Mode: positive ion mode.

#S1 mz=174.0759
86.061:16[C4H8NO+ loss of C3H4O3] 88.076:10 96.045:20 98.061:6 100.040:15 114.055:24[C5H8NO2+ loss of C2H4O2] 114.092:4 124.040:4 128.071:100[C6H10NO2+ loss of CH2O2] 132.066:61[C5H10NO3+ loss of C2H2O] 142.050:16 156.065:23[C7H10NO3+ loss of H2O] 156.102:3 174.076:14[C7H12NO4+ (precursor)]
What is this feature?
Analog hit: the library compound | CC(CO)N1CC(O)CC1C(=O)O | [M+H]+ | delta -16.0313 | -CH4. Formula C7H11NO4, [M+H]+. The scaffold is a hypothesis. Eluted at 1.3 min.

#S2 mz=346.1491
89.060:92[C4H9O2+] 90.064:28 133.086:52[C6H13O3+] 134.089:25 135.091:24 219.102:39[C13H15O3+] 247.096:49[C14H15O4+ loss of CH9NO4] 265.107:68[C14H17O5+ loss of CH7NO3] 275.091:31[C15H15O5+ loss of H9NO3] 283.117:41[C14H19O6+ loss of CH5NO2] 293.102:71[C15H17O6+ loss of 2 H2O + NH3] 311.112:100[C15H19O7+ loss of H2O + NH3] 329.122:34 329.206:44
Annotation?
Likely formula C15H20O8 ([M+NH4]+, ion C15H24NO8+). (p = 1.00). Eluted at 3.2 min.

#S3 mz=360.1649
215.106:23[C14H15O2+] 219.102:26[C13H15O3+] 233.117:41[C14H17O3+] 261.112:62[C15H17O4+ loss of CH9NO4] 265.107:25[C14H17O5+ loss of C2H9NO3] 279.086:26[C14H15O6+ loss of C2H11NO2] 279.122:71[C15H19O5+ loss of CH7NO3] 289.107:37[C16H17O5+ loss of H9NO3] 297.133:43[C15H21O6+ loss of CH5NO2] 307.117:93[C16H19O6+ loss of 2 H2O + NH3] 307.153:23 325.091:26 325.128:100[C16H21O7+ loss of H2O + NH3] 343.137:38
What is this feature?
Composition C16H26NO8+; not identified further. (p = 1.00). Eluted at 4.0 min.

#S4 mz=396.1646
269.116:26 287.128:29[C17H19O4+] 297.112:29[C18H17O4+ loss of CH9NO4] 297.148:26 315.123:63[C18H19O5+ loss of CH7NO3] 315.159:28 333.133:38[C18H21O6+ loss of CH5NO2] 343.117:48[C19H19O6+ loss of 2 H2O + NH3] 343.154:39 361.128:100[C19H21O7+ loss of H2O + NH3] 361.166:41 378.155:41[C19H24NO7+ loss of H2O] 379.137:84 396.165:38[C19H26NO8+ (precursor)]
What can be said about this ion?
Composition C19H26NO8+; not identified further. (p = 0.98). Eluted at 4.3 min.

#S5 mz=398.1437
271.097:36[C16H15O4+] 299.128:40 317.103:58[C17H17O6+ loss of CH7NO3] 317.139:41 335.114:40[C17H19O7+ loss of CH5NO2] 345.097:46[C18H17O7+ loss of 2 H2O + NH3] 345.134:56 362.125:35 363.108:100[C18H19O8+ loss of H2O + NH3] 363.146:71 380.133:52 381.114:85 381.159:34 398.146:33[C18H24NO9+ (precursor)]
Which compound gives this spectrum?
Composition C18H24NO9+; not identified further. (p = 0.95). Eluted at 3.2 min.

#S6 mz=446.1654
130.159:27 231.102:28[C14H15O3+] 259.097:27 273.112:30[C16H17O4+] 285.112:30[C17H17O4+] 301.106:39[C17H17O5+] 319.118:50[C17H19O6+] 329.102:55[C18H17O6+] 347.112:82[C18H19O7+ loss of CH9NO4] 365.123:70[C18H21O8+ loss of CH7NO3] 375.106:54 383.137:34 393.118:100[C19H21O9+ loss of 2 H2O + NH3] 411.130:84[C19H23O10+ loss of H2O + NH3]
Annotation?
Composition C19H28NO11+; not identified further. (p = 0.99). Eluted at 3.0 min.

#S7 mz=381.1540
157.101:24[C12H13+] 173.096:24[C12H13O+] 229.122:24[C15H17O2+] 243.138:24[C16H19O2+] 251.066:23 257.117:23[C16H17O3+] 271.133:34[C17H19O3+] 299.128:40[C18H19O4+ loss of CH6O4] 317.139:48[C18H21O5+ loss of CH2O2 + H2O] 335.151:22 345.133:48[C19H21O6+ loss of 2 H2O] 363.143:58[C19H23O7+ loss of H2O] 364.144:30 381.154:100[C19H25O8+ (precursor)]
What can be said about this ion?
Composition C19H25O8+; not identified further. (p = 1.00). Eluted at 4.6 min.

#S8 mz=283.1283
89.060:15[C4H9O2+] 105.070:7[C8H9+] 133.086:8[C6H13O3+] 177.091:8[C11H13O2+] 195.076:8[C9H11N2O3+ loss of C4H8O2] 220.097:10[C12H14NO3+ loss of CH5NO2] 221.128:8[C12H17N2O2+ loss of CH2O3] 237.124:11[C12H17N2O3+ loss of CH2O2] 247.109:19 248.093:7[C13H14NO4+ loss of H2O + NH3] 265.080:9 265.118:39[C13H17N2O4+ loss of H2O] 266.100:18 283.129:100[C13H19N2O5+ (precursor)]
Best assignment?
Composition C13H19N2O5+; not identified further. (p = 0.98). Eluted at 1.7 min.

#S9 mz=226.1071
81.070:5[C6H9+] 84.081:6[C5H10N+] 93.070:5[C7H9+] 109.065:6[C7H9O+] 124.076:5[C7H10NO+] 137.060:80[C8H9O2+ loss of C3H7NO2] 138.091:6[C8H12NO+ loss of C3H4O3] 162.091:6[C10H12NO+ loss of CH2O2 + H2O] 166.085:8 180.101:18[C10H14NO2+ loss of CH2O2] 190.085:6 208.097:93[C11H14NO3+ loss of H2O] 209.080:12[C11H13O4+ loss of NH3] 226.107:100[C11H16NO4+ (precursor)]
Best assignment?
Likely formula C11H15NO4 ([M+H]+, ion C11H16NO4+). (p = 0.89). Eluted at 3.1 min.

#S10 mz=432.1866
245.117:30 273.112:27[C16H17O4+] 287.128:40[C17H19O4+] 305.138:38[C17H21O5+] 315.122:43[C18H19O5+] 319.118:30[C17H19O6+] 333.133:70[C18H21O6+ loss of CH9NO4] 337.128:29[C17H21O7+ loss of C2H9NO3] 351.106:31 351.143:87[C18H23O7+ loss of CH7NO3] 361.128:60[C19H21O7+ loss of H9NO3] 369.157:27 379.138:100[C19H23O8+ loss of 2 H2O + NH3] 397.150:90[C19H25O9+ loss of H2O + NH3]
What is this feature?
Likely formula C19H26O10 ([M+NH4]+, ion C19H30NO10+). (p = 0.97). Eluted at 4.4 min.

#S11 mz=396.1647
269.117:31[C17H17O3+] 287.128:36[C17H19O4+] 297.112:28[C18H17O4+ loss of CH9NO4] 297.148:31 315.123:64[C18H19O5+ loss of CH7NO3] 315.159:52 333.133:52[C18H21O6+ loss of CH5NO2] 343.117:46[C19H19O6+ loss of 2 H2O + NH3] 343.154:61 361.128:100[C19H21O7+ loss of H2O + NH3] 361.166:75 379.138:90[C19H23O8+ loss of NH3] 379.177:45 396.166:26[C19H26NO8+ (precursor)]
Annotation?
Composition C19H26NO8+; not identified further. (p = 0.99). Eluted at 4.8 min.

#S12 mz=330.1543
177.091:19[C11H13O2+] 189.091:20[C12H13O2+] 203.107:33[C13H15O2+] 231.101:47[C14H15O3+ loss of CH9NO4] 249.112:64[C14H17O4+ loss of CH7NO3] 259.097:26[C15H15O4+ loss of H9NO3] 267.087:19[C13H15O6+ loss of C2H9NO] 267.123:31[C14H19O5+ loss of CH5NO2] 277.107:73[C15H17O5+ loss of 2 H2O + NH3] 277.143:19 295.082:34 295.118:100[C15H19O6+ loss of H2O + NH3] 313.091:20 313.128:56[C15H21O7+ loss of NH3]
Best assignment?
Likely formula C15H20O7 ([M+NH4]+, ion C15H24NO7+). (p = 0.99). Eluted at 3.6 min.

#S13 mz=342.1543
87.045:100[C4H7O2+] 215.107:15[C14H15O2+] 233.117:16[C14H17O3+] 243.101:19[C15H15O3+ loss of CH9NO4] 256.191:29 261.112:35[C15H17O4+ loss of CH7NO3] 274.201:17 279.123:29[C15H19O5+ loss of CH5NO2] 289.107:28[C16H17O5+ loss of 2 H2O + NH3] 289.143:15 307.118:56[C16H19O6+ loss of H2O + NH3] 307.154:16 324.146:16 325.129:49[C16H21O7+ loss of NH3]
What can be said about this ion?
Composition C16H24NO7+; not identified further. (p = 1.00). Eluted at 4.0 min.

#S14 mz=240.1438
89.060:89[C4H9O2+] 103.076:7[C5H11O2+] 107.071:7[C4H11O3+] 117.055:23[C5H9O3+] 133.086:53[C6H13O3+] 151.096:9[C6H15O4+ loss of C3H7NO2] 177.112:10[C8H17O4+ loss of CH5NO2] 194.081:3 195.123:100[C8H19O5+ loss of CH3NO] 204.102:4 205.107:6[C9H17O5+ loss of H2O + NH3] 222.076:5 222.112:7 223.118:23[C9H19O6+ loss of NH3]
What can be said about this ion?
Composition C9H22NO6+; not identified further. Class: Carboxylic acids and derivatives. (p = 1.00). Eluted at 2.7 min.

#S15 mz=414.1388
287.092:34[C16H15O5+] 305.102:29[C16H17O6+] 315.086:38[C17H15O6+ loss of CH9NO4] 315.122:50 333.097:58[C17H17O7+ loss of CH7NO3] 333.134:46 343.118:44 351.108:55[C17H19O8+ loss of CH5NO2] 361.091:59 361.129:75 379.102:100[C18H19O9+ loss of H2O + NH3] 379.140:73 397.105:59 397.153:32
What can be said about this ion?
Composition C18H24NO10+; not identified further. (p = 0.96). Eluted at 2.8 min.

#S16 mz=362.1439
217.086:36[C13H13O3+] 219.101:31 221.081:30[C12H13O4+] 235.097:47[C13H15O4+] 245.081:31[C14H13O4+] 263.092:72[C14H15O5+ loss of CH9NO4] 281.102:81[C14H17O6+ loss of CH7NO3] 291.086:48[C15H15O6+ loss of H9NO3] 291.122:33 299.112:47[C14H19O7+ loss of CH5NO2] 309.097:98[C15H17O7+ loss of 2 H2O + NH3] 309.133:44 327.107:100[C15H19O8+ loss of H2O + NH3] 345.113:31
What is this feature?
Likely formula C15H20O9 ([M+NH4]+, ion C15H24NO9+). (p = 0.96). Eluted at 2.6 min.

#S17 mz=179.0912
87.044:10[C4H7O2+ loss of C3H8O3] 89.060:93[C4H9O2+ loss of C3H6O3] 91.054:11 105.070:22 107.070:9[C4H11O3+ loss of C3H4O2] 117.055:100[C5H9O3+ loss of C2H6O2] 120.081:9 133.065:18 133.101:19 138.091:14 151.074:12 161.070:13 161.095:11 161.107:15
Which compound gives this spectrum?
Likely formula C7H14O5 ([M+H]+, ion C7H15O5+). (p = 0.95). Eluted at 2.0 min.

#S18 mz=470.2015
283.133:26 325.143:33[C20H21O4+] 343.154:38[C20H23O5+] 353.138:31[C21H21O5+] 371.148:60[C21H23O6+ loss of CH9NO4] 371.187:23 375.143:26 389.112:27 389.161:60[C21H25O7+ loss of CH7NO3] 399.138:45 407.175:27 417.152:90 435.165:100[C22H27O9+ loss of H2O + NH3] 453.178:38
Annotation?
Likely formula C22H28O10 ([M+NH4]+, ion C22H32NO10+). (p = 0.94). Eluted at 4.9 min.

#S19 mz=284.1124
89.060:9[C4H9O2+] 103.039:7[C4H7O3+] 133.086:7[C6H13O3+] 147.081:5[C10H11O+] 175.075:10[C11H11O2+] 178.086:11[C10H12NO2+] 194.118:8[C11H16NO2+ loss of C2H2O4] 220.096:12 224.091:15[C11H14NO4+ loss of C2H4O2] 238.107:32[C12H16NO4+ loss of CH2O2] 239.150:14 248.091:7 266.103:14[C13H16NO5+ loss of H2O] 284.112:100[C13H18NO6+ (precursor)]
Which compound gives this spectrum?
Likely formula C13H17NO6 ([M+H]+, ion C13H18NO6+). (p = 0.92). Eluted at 1.5 min.

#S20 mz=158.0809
78.998:6 84.045:4 84.081:5[C5H10N+ loss of C2H2O3] 97.008:15 98.060:5[C5H8NO+ loss of C2H4O2] 106.992:23 112.076:100[C6H10NO+ loss of CH2O2] 125.003:27 140.070:5[C7H10NO2+ loss of H2O] 158.081:17[C7H12NO3+ (precursor)]
Identity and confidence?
Likely formula C7H11NO3 ([M+H]+, ion C7H12NO3+). (p = 0.92). Eluted at 1.6 min.
Candidates for C7H11NO3 [M+H]+, with the chance of each: N-acetylproline, CC(=O)N1CCCC1C(=O)O (0.34); something else (0.66)

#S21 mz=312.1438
80.050:12[C5H6N+] 95.086:17[C7H11+] 133.101:14[C10H13+] 161.096:26[C11H13O+] 175.112:13[C12H15O+] 193.122:18[C12H17O2+] 220.133:19[C13H18NO2+ loss of C2H4O4] 248.128:28[C14H18NO3+ loss of CH2O2 + H2O] 266.138:84[C14H20NO4+ loss of CH2O2] 276.123:12[C15H18NO4+ loss of 2 H2O] 294.096:13 294.133:22[C15H20NO5+ loss of H2O] 295.121:12 312.143:100[C15H22NO6+ (precursor)]
Annotation?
Likely formula C15H21NO6 ([M+H]+, ion C15H22NO6+). (p = 0.99). Eluted at 3.3 min.
Candidates for C15H21NO6 [M+H]+, with the chance of each: Domoic acid, CC(=CC=CC(C)C(=O)O)C1CNC(C(=O)O)C1CC(=O)O (0.11); something else (0.89)

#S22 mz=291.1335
124.076:42[C7H10NO+] 136.076:5[C8H10NO+] 145.101:5[C11H13+] 157.101:5[C12H13+] 200.106:5[C13H14NO+ loss of C2H5NO3] 202.123:9[C13H16NO+ loss of C2H3NO3] 228.102:8[C14H14NO2+ loss of CH5NO2] 245.129:57[C14H17N2O2+ loss of CH2O2] 246.112:12[C14H16NO3+ loss of CH3NO] 247.145:5[C14H19N2O2+ loss of CO2] 259.107:6[C14H15N2O3+ loss of CH4O] 273.124:25[C15H17N2O3+ loss of H2O] 274.107:11 291.134:100[C15H19N2O4+ (precursor)]
Which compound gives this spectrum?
Composition C15H19N2O4+; not identified further. (p = 1.00). Eluted at 3.9 min.

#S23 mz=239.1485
89.060:100[C4H9O2+] 107.070:2 133.086:42[C6H13O3+] 151.097:3 165.102:3 177.113:3 195.124:2 203.118:3 221.095:2 221.128:5
Annotation?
Composition C10H23O6+; not identified further. Class: Organooxygen compounds. (p = 1.00). Eluted at 2.2 min.

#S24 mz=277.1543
145.102:8[C11H13+] 147.117:11[C11H15+] 157.101:9[C12H13+] 161.096:7[C11H13O+] 161.132:8[C12H17+] 171.117:8[C13H15+] 189.127:8[C13H17O+ loss of C2H4N2O2] 190.123:20[C12H16NO+ loss of C3H5NO2] 204.138:15[C13H18NO+ loss of C2H3NO2] 231.102:7[C14H15O3+ loss of CH6N2] 232.133:85[C14H18NO2+ loss of CH3NO] 259.105:9 259.146:10 277.155:100[C15H21N2O3+ (precursor)]
Which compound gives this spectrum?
Composition C15H21N2O3+; not identified further. (p = 0.98). Eluted at 4.4 min.

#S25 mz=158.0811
78.998:3 84.081:6[C5H10N+ loss of C2H2O3] 97.008:8 98.061:2 106.992:10 112.076:100[C6H10NO+ loss of CH2O2] 125.003:12 158.081:4[C7H12NO3+ (precursor)]
Annotation?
Composition C7H12NO3+; not identified further. Class: Carboxylic acids and derivatives. (p = 1.00). Eluted at 2.2 min.
Candidates, with the chance of each: 2-(ethylamino)pentanedioic acid, CCNC(CCC(=O)O)C(=O)O as [M+H-H2O]+ (0.10); 1-ethyl-5-oxopyrrolidine-2-carboxylic acid, CCN1C(=O)CCC1C(=O)O as [M+H]+ (0.06); something else (0.84)

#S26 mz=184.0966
95.086:3 96.081:3 110.060:7[C6H8NO+ loss of C3H6O2] 121.065:2 122.097:3 124.076:100[C7H10NO+ loss of C2H4O2] 138.091:27[C8H12NO+ loss of CH2O2] 149.060:2 166.086:27[C9H12NO2+ loss of H2O] 166.122:9 184.097:55[C9H14NO3+ (precursor)]
What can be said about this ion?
Composition C9H14NO3+; not identified further. (p = 1.00). Eluted at 4.0 min.

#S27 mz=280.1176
147.092:6 202.086:7[C12H12NO2+ loss of C2H6O3] 216.102:9[C13H14NO2+ loss of CH2O2 + H2O] 218.117:6 220.097:6[C12H14NO3+ loss of C2H4O2] 220.131:5 234.112:13 244.096:7 248.092:51[C13H14NO4+ loss of CH4O] 262.072:6 262.108:30[C14H16NO4+ loss of H2O] 262.147:11 262.181:9 280.118:100[C14H18NO5+ (precursor)]
What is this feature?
Composition C14H18NO5+; not identified further. (p = 1.00). Eluted at 3.0 min.

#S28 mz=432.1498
259.096:32[C15H15O4+] 287.092:31[C16H15O5+] 305.102:47[C16H17O6+] 315.086:47[C17H15O6+] 315.123:42 333.097:69[C17H17O7+ loss of CH9NO4] 333.134:35 351.108:89[C17H19O8+ loss of CH7NO3] 361.089:45 361.131:39 369.117:32 379.102:100[C18H19O9+ loss of 2 H2O + NH3] 379.140:53 397.108:93
Best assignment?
Likely formula C18H22O11 ([M+NH4]+, ion C18H26NO11+). (p = 0.90). Eluted at 2.8 min.

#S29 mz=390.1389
245.080:29 263.092:36[C14H15O5+] 273.077:23[C15H13O5+] 281.102:26[C14H17O6+] 291.086:54[C15H15O6+ loss of CH9NO4] 309.096:92 319.081:37[C16H15O7+ loss of H9NO3] 319.118:26 327.107:35[C15H19O8+ loss of CH5NO2] 337.091:92[C16H17O8+ loss of 2 H2O + NH3] 337.128:34 355.102:100[C16H19O9+ loss of H2O + NH3] 355.139:23 373.111:28
What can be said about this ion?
Likely formula C16H20O10 ([M+NH4]+, ion C16H24NO10+). (p = 0.98). Eluted at 2.2 min.

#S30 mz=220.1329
84.045:3[C4H6NO+] 90.055:4[C3H8NO2+] 100.076:2[C5H10NO+] 111.044:5[C6H7O2+] 126.055:5[C6H8NO2+ loss of C7H10] 128.071:4[C6H10NO2+ loss of C7H8] 142.086:2[C7H12NO2+ loss of C6H6] 152.070:2[C8H10NO2+ loss of C5H8] 170.081:3 174.091:2[C11H12NO+ loss of C2H6O] 185.081:2 202.106:2 202.123:4[C13H16NO+ loss of H2O] 220.133:100[C13H18NO2+ (precursor)]
Annotation?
Composition C13H18NO2+; not identified further. (p = 1.00). Eluted at 1.3 min.

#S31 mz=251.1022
107.086:2[C8H11+] 123.081:2[C8H11O+] 152.070:2[C8H10NO2+ loss of C4H5NO2] 161.107:9[C10H13N2+ loss of C2H2O4] 174.076:3[C7H12NO4+ loss of C5H3N] 189.102:7[C11H13N2O+ loss of CH2O3] 190.086:3[C11H12NO2+ loss of CH3NO2] 205.097:3[C11H13N2O2+ loss of CH2O2] 207.113:3[C11H15N2O2+ loss of CO2] 215.118:3 233.093:19[C12H13N2O3+ loss of H2O] 233.129:14 234.076:4[C12H12NO4+ loss of NH3] 251.103:100[C12H15N2O4+ (precursor)]
Best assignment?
Composition C12H15N2O4+; not identified further. (p = 0.99). Eluted at 1.5 min.

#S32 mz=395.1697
187.112:29[C13H15O+] 215.107:31[C14H15O2+] 225.128:31[C16H17O+] 243.138:33[C16H19O2+] 271.133:36[C17H19O3+] 285.149:34[C18H21O3+] 313.143:58[C19H21O4+ loss of CH6O4] 331.117:33 331.155:56[C19H23O5+ loss of CH2O2 + H2O] 359.149:64[C20H23O6+ loss of 2 H2O] 360.149:36 377.159:71[C20H25O7+ loss of H2O] 378.159:40 395.169:100[C20H27O8+ (precursor)]
Which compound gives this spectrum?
Composition C20H27O8+; not identified further. Class: Prenol lipids. (p = 1.00). Eluted at 4.9 min.

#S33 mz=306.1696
96.081:16[C6H10N+] 173.060:3[C11H9O2+] 205.086:4[C12H13O3+] 207.101:3[C12H15O3+ loss of C5H9NO] 214.086:3 225.112:3[C12H17O4+ loss of C5H7N] 228.138:10[C15H18NO+ loss of C2H6O3] 253.107:7 256.133:14[C16H18NO2+ loss of CH6O2] 260.165:5[C16H22NO2+ loss of CH2O2] 271.118:5 274.143:24[C16H20NO3+ loss of CH4O] 288.159:20[C17H22NO3+ loss of H2O] 306.170:100[C17H24NO4+ (precursor)]
Which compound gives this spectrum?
Likely formula C17H23NO4 ([M+H]+, ion C17H24NO4+). (p = 0.88). Eluted at 3.7 min.

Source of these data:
Source given for the study: environmental samples
Instrument: Q Exactive
Preparation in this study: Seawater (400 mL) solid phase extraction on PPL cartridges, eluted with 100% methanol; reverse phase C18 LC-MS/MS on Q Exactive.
Method: C18 reverse phase, Q Exactive
Material: seawater dissolved organic matter
Extract: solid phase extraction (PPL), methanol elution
Depth (m): 10
Setting: reef
Project: DOM samples from Aruba 2019
Repository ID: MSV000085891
